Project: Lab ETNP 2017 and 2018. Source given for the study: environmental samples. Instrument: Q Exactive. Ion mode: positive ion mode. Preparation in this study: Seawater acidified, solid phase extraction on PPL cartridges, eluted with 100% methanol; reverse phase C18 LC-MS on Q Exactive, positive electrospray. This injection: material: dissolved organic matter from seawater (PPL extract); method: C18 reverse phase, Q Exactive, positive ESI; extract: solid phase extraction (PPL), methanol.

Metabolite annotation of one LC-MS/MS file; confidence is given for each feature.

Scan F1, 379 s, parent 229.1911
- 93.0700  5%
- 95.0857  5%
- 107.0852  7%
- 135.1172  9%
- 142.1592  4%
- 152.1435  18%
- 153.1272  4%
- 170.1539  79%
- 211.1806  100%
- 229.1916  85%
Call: Ion C12H25N2O2+, likely [M+H]+ of C12H24N2O2; structure open. Estimated probability 0.74.
Fragment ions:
229.1916: C12H25N2O2+ (precursor)
211.1806: C12H23N2O+ (H2O lost)
170.1539: C10H20NO+ (C2H5NO lost)
153.1272: C10H17O+ (C2H8N2O lost)
152.1435: C10H18N+ (C2H7NO2 lost)
142.1592: C9H20N+ (C3H5NO2 lost)
135.1172: C10H15+ (C2H10N2O2 lost)
107.0852: C8H11+ (C4H14N2O2 lost)
95.0857: C7H11+ (C5H14N2O2 lost)
93.0700: C7H9+ (C5H16N2O2 lost)

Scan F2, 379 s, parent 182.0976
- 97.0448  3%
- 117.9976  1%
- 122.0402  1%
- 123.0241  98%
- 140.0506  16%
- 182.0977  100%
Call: Ion C10H13FNO+, likely [M+H]+ of C10H12FNO; structure open. Likely class: Benzene and substituted derivatives. Estimated probability 0.97.
Fragment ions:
182.0977: C10H13FNO+ (precursor)
140.0506: C7H7FNO+ (C3H6 lost)
123.0241: C7H4FO+ (C3H9N lost)
Chance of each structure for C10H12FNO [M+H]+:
2-fluoro-N-propylbenzamide, CCCNC(=O)c1ccccc1F, p=0.30
4-fluoro-N-propylbenzamide, CCCNC(=O)c1ccc(F)cc1, p=0.10
none of these, p=0.60

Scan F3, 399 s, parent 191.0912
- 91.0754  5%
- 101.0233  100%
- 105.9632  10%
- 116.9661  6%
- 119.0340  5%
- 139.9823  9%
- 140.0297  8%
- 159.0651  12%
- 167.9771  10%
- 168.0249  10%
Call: Ion C8H15O5+, likely [M+H]+ of C8H14O5; structure open. Estimated probability 0.92.
Fragment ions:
159.0651: C7H11O4+ (CH4O lost)
119.0340: C4H7O4+ (C4H8O lost)
101.0233: C4H5O3+ (C4H10O2 lost)
91.0754: C4H11O2+ (C4H4O3 lost)
Chance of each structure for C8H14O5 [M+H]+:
4-(3-methoxypropoxy)-4-oxobutanoic acid, COCCCOC(=O)CCC(=O)O, p=0.49
4-(2-methoxypropoxy)-4-oxobutanoic acid, COC(C)COC(=O)CCC(=O)O, p=0.07
4-(4-hydroxybutoxy)-4-oxobutanoic acid, O=C(O)CCC(=O)OCCCCO, p=0.06
none of these, p=0.38

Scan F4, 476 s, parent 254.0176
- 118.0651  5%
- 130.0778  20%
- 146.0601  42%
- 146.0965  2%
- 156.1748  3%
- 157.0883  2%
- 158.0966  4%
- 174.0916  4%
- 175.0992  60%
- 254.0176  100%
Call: Tentative composition C11H13BrNO+. Estimated probability 0.73.
Fragment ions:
254.0176: C11H13BrNO+ (precursor)
175.0992: C11H13NO+•
174.0916: C11H12NO+ (HBr lost)
158.0966: C11H12N+ (HBrO lost)
146.0601: C9H8NO+ (C2H5Br lost)
130.0778: C10H10+•
118.0651: C8H8N+ (C3H5BrO lost)

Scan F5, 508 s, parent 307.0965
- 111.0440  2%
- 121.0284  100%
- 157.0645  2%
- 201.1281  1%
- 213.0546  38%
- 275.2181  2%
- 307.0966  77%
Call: Ion C19H15O4+, likely [M+H]+ of C19H14O4; structure open. Likely class: Benzene and substituted derivatives. Estimated probability 0.99.
Fragment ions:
307.0966: C19H15O4+ (precursor)
213.0546: C13H9O3+ (C6H6O lost)
121.0284: C7H5O2+ (C12H10O2 lost)
Chance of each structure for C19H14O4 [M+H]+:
O=C(c1ccc(O)cc1)c1ccc(O)cc1-c1ccc(O)cc1, p=0.11
[4-(4-hydroxyphenoxy)phenyl]-(4-hydroxyphenyl)methanone, O=C(c1ccc(O)cc1)c1ccc(Oc2ccc(O)cc2)cc1, p=0.04
O=C(c1ccc(O)cc1)c1ccc(O)c(-c2ccc(O)cc2)c1, p=0.03
none of these, p=0.82

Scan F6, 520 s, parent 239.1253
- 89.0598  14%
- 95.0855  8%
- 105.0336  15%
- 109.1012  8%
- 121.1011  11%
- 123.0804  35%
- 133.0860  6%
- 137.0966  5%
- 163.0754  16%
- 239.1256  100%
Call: Ion formula C11H20NaO4+; adduct and structure open. This ion alone may not settle the call. Estimated probability 0.95.
Fragment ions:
239.1256: C11H20NaO4+ (precursor)
137.0966: C9H13O+ (C2H7NaO3 lost)
133.0860: C6H13O3+ (C5H7NaO lost)
123.0804: C8H11O+ (C3H9NaO3 lost)
121.1011: C9H13+ (C2H7NaO4 lost)
109.1012: C8H13+ (C3H7NaO4 lost)
105.0336: C7H5O+ (C4H15NaO3 lost)
95.0855: C7H11+ (C4H9NaO4 lost)
89.0598: C4H9O2+ (C7H11NaO2 lost)

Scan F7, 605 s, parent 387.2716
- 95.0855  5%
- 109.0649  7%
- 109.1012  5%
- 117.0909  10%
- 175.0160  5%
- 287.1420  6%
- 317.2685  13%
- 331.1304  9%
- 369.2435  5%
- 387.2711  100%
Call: Ion C19H40NaO6+, likely [M+Na]+ of C19H40O6; structure open. This ion alone may not settle the call. Estimated probability 0.93.
Fragment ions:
387.2711: C19H40NaO6+ (precursor)
317.2685: C18H37O4+ (CH3NaO2 lost)
117.0909: C6H13O2+
109.1012: C8H13+
109.0649: C7H9O+
95.0855: C7H11+

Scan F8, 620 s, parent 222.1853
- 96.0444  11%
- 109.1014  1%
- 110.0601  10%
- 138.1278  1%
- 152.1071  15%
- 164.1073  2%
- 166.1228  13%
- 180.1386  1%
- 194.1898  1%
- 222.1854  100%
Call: Ion C14H24NO+, likely [M+H]+ of C14H23NO; structure open. Estimated probability 0.87.
Fragment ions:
222.1854: C14H24NO+ (precursor)
194.1898: C13H24N+ (CO lost)
180.1386: C11H18NO+ (C3H6 lost)
166.1228: C10H16NO+ (C4H8 lost)
164.1073: C10H14NO+ (C4H10 lost)
152.1071: C9H14NO+ (C5H10 lost)
138.1278: C9H16N+ (C5H8O lost)
110.0601: C6H8NO+ (C8H16 lost)
109.1014: C8H13+ (C6H11NO lost)
96.0444: C5H6NO+ (C9H18 lost)
